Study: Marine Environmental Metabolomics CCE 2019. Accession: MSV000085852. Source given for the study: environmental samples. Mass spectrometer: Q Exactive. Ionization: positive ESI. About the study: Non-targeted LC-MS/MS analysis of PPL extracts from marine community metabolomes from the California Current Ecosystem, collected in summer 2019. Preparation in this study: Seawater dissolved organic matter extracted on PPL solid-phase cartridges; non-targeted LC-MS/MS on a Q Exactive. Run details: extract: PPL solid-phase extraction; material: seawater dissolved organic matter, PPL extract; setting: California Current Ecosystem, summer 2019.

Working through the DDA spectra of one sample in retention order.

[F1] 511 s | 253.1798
81.0705:34[C6H9+] 85.0655:18[C5H9O+] 93.0705:21[C7H9+] 95.0861:42[C7H11+] 105.0704:13[C8H9+] 107.0860:25[C8H11+] 109.1017:19[C8H13+] 119.0858:18[C9H11+] 121.1015:17 133.1013:27 135.1170:26[C10H15+] 147.1170:17[C11H15+] 149.1325:17[C11H17+] 189.1639:37[C14H21+ loss of CH2O2 + H2O] 193.1227:12[C12H17O2+ loss of C3H8O] 221.1176:13 225.1850:85[C14H25O2+ loss of CO] 253.1800:100[C15H25O3+ (precursor)]
Ion formula C15H25O3+; adduct and structure open. Estimated probability 1.00.

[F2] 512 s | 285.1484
81.0705:8[C6H9+] 95.0859:7[C7H11+] 97.0289:69[C5H5O2+] 121.1016:8 133.1013:7 148.0758:12 183.1166:8[C14H15+] 197.1326:9[C15H17+ loss of C3H4O3] 201.0913:11[C13H13O2+ loss of C5H8O] 203.1795:7 224.1193:6 225.0932:8 225.1275:45[C16H17O+ loss of C2H4O2] 229.0861:40[C14H13O3+ loss of C4H8] 239.1434:13[C17H19O+ loss of CH2O2] 243.1379:28[C16H19O2+ loss of C2H2O] 267.1380:19[C18H19O2+ loss of H2O] 285.1491:100[C18H21O3+ (precursor)]
Ion formula C18H21O3+; adduct and structure open. Estimated probability 1.00.

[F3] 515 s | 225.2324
81.0705:4[C6H9+] 84.0814:15[C5H10N+] 86.0970:7[C5H12N+] 95.0496:7 95.0860:4[C7H11+] 105.0702:4[C8H9+] 107.0857:4[C8H11+] 125.0965:5 138.1279:15[C9H16N+ loss of C5H13N] 140.1435:29[C9H18N+ loss of C5H11N] 151.1115:4 154.1591:81[C10H20N+ loss of C4H9N] 157.1699:9[C9H21N2+ loss of C5H8] 190.0625:23 197.1535:7 207.1377:7 208.2061:15[C14H26N+ loss of NH3] 225.2325:100[C14H29N2+ (precursor)]
C14H29N2+; most likely C14H28N2 as [M+H]+. No structure assigned. Estimated probability 0.84.

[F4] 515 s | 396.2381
121.1014:15 159.1169:17[C12H15+] 161.1326:7[C12H17+] 187.1120:5[C13H15O+] 201.1276:9[C14H17O+] 205.1223:9[C13H17O2+] 221.1536:23[C14H21O2+] 229.1225:11 241.1587:5 245.1537:13[C16H21O2+] 247.1327:12 259.1694:7[C17H23O2+] 269.1536:7[C18H21O2+] 287.1640:8 305.1746:5 329.1736:6 347.1854:100[C20H27O5+ loss of CH7NO] 361.2009:8[C21H29O5+ loss of H2O + NH3]
C21H34NO6+; most likely C21H30O6 as [M+NH4]+. No structure assigned. Estimated probability 0.99.

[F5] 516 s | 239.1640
79.0548:20[C6H7+] 81.0705:40[C6H9+] 83.0861:25[C6H11+] 91.0547:30[C7H7+] 93.0704:47[C7H9+] 95.0860:71[C7H11+] 105.0703:26[C8H9+] 107.0859:21[C8H11+] 109.1015:46[C8H13+] 119.0858:81[C9H11+] 123.0806:32[C8H11O+] 133.1012:47 137.0961:39[C9H13O+] 147.1168:24[C11H15+ loss of C3H8O3] 175.1481:100[C13H19+ loss of CH2O2 + H2O] 185.1326:29[C14H17+ loss of 3 H2O] 193.1588:27[C13H21O+ loss of CH2O2] 203.1431:25[C14H19O+ loss of 2 H2O]
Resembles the [M+H-H2O]+ spectrum of Brassylic acid (O=C(O)CCCCCCCCCCCC(=O)O, m/z 227.1642); the precursor differs by +C. That gives C14H23O3+. The scaffold is a hypothesis.
